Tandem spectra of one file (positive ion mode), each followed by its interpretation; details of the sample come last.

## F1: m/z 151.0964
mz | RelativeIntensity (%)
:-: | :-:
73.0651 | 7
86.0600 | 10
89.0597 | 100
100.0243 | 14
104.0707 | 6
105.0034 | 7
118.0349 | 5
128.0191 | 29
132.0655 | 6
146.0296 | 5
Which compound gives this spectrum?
Likely formula C6H14O4 ([M+H]+, ion C6H15O4+). Elutes at 46 s.
Ranked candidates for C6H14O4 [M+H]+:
Triethylene glycol, OCCOCCOCCO (55%)
none of these (45%)
Peaks:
73.0651 C4H9O+ (C2H6O3 lost)
89.0597 C4H9O2+ (C2H6O2 lost)

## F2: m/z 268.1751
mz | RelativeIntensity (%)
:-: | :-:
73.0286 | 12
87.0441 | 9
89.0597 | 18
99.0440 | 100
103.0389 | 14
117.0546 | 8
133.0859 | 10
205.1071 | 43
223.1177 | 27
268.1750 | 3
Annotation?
Likely formula C11H22O6 ([M+NH4]+, ion C11H26NO6+). Elutes at 47 s.
Peaks:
73.0286 C3H5O2+
87.0441 C4H7O2+
89.0597 C4H9O2+
99.0440 C5H7O2+
103.0389 C4H7O3+
117.0546 C5H9O3+
205.1071 C9H17O5+ (C2H9NO lost)
223.1177 C9H19O6+ (C2H7N lost)
268.1750 precursor

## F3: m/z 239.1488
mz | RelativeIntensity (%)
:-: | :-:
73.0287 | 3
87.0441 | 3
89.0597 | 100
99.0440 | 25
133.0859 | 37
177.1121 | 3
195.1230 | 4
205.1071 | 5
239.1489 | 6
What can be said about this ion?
The ion is C10H23O6+. Class: Organooxygen compounds. Elutes at 49 s.
Peaks:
89.0597 C4H9O2+
99.0440 C5H7O2+
195.1230 C8H19O5+ (C2H4O lost)
205.1071 C9H17O5+ (CH6O lost)
239.1489 precursor

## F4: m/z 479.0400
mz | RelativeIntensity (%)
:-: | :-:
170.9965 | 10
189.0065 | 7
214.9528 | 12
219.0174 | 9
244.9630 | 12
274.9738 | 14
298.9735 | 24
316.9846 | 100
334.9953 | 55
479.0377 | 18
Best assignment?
Unassigned. Elutes at 57 s.

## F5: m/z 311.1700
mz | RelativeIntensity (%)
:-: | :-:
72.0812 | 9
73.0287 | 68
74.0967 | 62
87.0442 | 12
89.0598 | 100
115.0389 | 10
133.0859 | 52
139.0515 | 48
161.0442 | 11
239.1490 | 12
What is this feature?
Likely formula C13H26O8 ([M+H]+, ion C13H27O8+). Class: Carboxylic acids and derivatives. Elutes at 60 s.
Ranked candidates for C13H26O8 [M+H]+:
O=COCCOCCOCCOCCOCCOCCO (54%)
O=C(O)CCOCCOCCOCCOCCOCCO (3%)
none of these (43%)
Peaks:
73.0287 C3H5O2+
87.0442 C4H7O2+
89.0598 C4H9O2+
115.0389 C5H7O3+
161.0442 C6H9O5+
239.1490 C10H23O6+ (C3H4O2 lost)

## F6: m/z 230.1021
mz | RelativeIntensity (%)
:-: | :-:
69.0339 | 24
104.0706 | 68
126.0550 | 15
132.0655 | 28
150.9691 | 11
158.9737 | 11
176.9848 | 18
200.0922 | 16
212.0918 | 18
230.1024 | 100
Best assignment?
The ion is C10H16NO5+. Elutes at 61 s.
Peaks:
69.0339 C4H5O+
104.0706 C4H10NO2+
126.0550 C6H8NO2+
132.0655 C5H10NO3+ (C5H6O2 lost)
200.0922 C9H14NO4+ (CH2O lost)
212.0918 C10H14NO4+ (H2O lost)
230.1024 precursor

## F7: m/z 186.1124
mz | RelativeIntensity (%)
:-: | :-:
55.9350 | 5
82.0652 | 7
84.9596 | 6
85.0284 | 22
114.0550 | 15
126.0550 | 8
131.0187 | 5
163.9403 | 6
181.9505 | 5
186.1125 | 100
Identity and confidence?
Likely formula C9H15NO3 ([M+H]+, ion C9H16NO3+). Elutes at 63 s.
Ranked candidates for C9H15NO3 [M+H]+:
Ecgonine, CN1C2CCC1C(C(=O)O)C(O)C2 (8%)
2-[(3-hydroxypiperidin-1-yl)methyl]prop-2-enoic acid, C=C(CN1CCCC(O)C1)C(=O)O (4%)
none of these (88%)
Peaks:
82.0652 C5H8N+
85.0284 C4H5O2+
114.0550 C5H8NO2+ (C4H8O lost)
126.0550 C6H8NO2+ (C3H8O lost)
186.1125 precursor

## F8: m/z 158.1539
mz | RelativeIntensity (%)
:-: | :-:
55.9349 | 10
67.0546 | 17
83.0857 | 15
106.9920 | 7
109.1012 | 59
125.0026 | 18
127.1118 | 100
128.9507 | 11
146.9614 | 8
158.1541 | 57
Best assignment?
The ion is C9H20NO+. Elutes at 64 s.
Peaks:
67.0546 C5H7+ (C4H13NO lost)
83.0857 C6H11+ (C3H9NO lost)
109.1012 C8H13+ (CH7NO lost)
127.1118 C8H15O+ (CH5N lost)
158.1541 precursor

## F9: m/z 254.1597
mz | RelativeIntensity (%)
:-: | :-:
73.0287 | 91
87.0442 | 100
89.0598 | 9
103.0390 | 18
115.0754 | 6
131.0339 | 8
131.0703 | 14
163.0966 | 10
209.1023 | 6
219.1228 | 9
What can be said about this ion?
The ion is C10H24NO6+. Elutes at 69 s.
Peaks:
73.0287 C3H5O2+
87.0442 C4H7O2+
89.0598 C4H9O2+
103.0390 C4H7O3+
115.0754 C6H11O2+
131.0339 C5H7O4+
131.0703 C6H11O3+
163.0966 C7H15O4+ (C3H9NO2 lost)
209.1023 C8H17O6+ (C2H7N lost)
219.1228 C10H19O5+ (H2O + NH3 lost)

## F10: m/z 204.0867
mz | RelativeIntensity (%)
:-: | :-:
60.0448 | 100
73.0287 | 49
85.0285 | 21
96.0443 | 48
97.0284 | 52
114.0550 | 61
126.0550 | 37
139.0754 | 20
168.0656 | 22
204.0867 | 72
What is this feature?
The ion is C8H14NO5+. Class: Organooxygen compounds. Elutes at 74 s.
Peaks:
60.0448 C2H6NO+
73.0287 C3H5O2+
85.0285 C4H5O2+
96.0443 C5H6NO+
97.0284 C5H5O2+
114.0550 C5H8NO2+ (C3H6O3 lost)
126.0550 C6H8NO2+ (C2H6O3 lost)
168.0656 C8H10NO3+ (2 H2O lost)
204.0867 precursor

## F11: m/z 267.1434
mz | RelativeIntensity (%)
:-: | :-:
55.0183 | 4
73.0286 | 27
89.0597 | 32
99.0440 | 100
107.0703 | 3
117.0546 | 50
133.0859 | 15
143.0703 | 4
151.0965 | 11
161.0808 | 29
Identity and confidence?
The ion is C11H23O7+. Elutes at 83 s.
Peaks:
73.0286 C3H5O2+
89.0597 C4H9O2+
99.0440 C5H7O2+
117.0546 C5H9O3+
151.0965 C6H15O4+
161.0808 C7H13O4+

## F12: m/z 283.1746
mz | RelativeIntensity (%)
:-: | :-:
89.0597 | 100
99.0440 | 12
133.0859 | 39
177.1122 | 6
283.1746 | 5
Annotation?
[M+H]+ of Hexaethylene glycol (C12H26O7); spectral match. O(CCOCCOCCO)CCOCCOCCO. Compound class: Organooxygen compounds. Elutes at 87 s.
Peaks:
89.0597 C4H9O2+
177.1122 C8H17O4+
283.1746 precursor

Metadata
Source given for the study: environmental samples
Instrument: Q Exactive
Preparation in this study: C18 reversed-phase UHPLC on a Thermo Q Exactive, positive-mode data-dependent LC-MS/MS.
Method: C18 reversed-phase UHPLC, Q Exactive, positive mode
Project: EMP 500 Metabolomics
Repository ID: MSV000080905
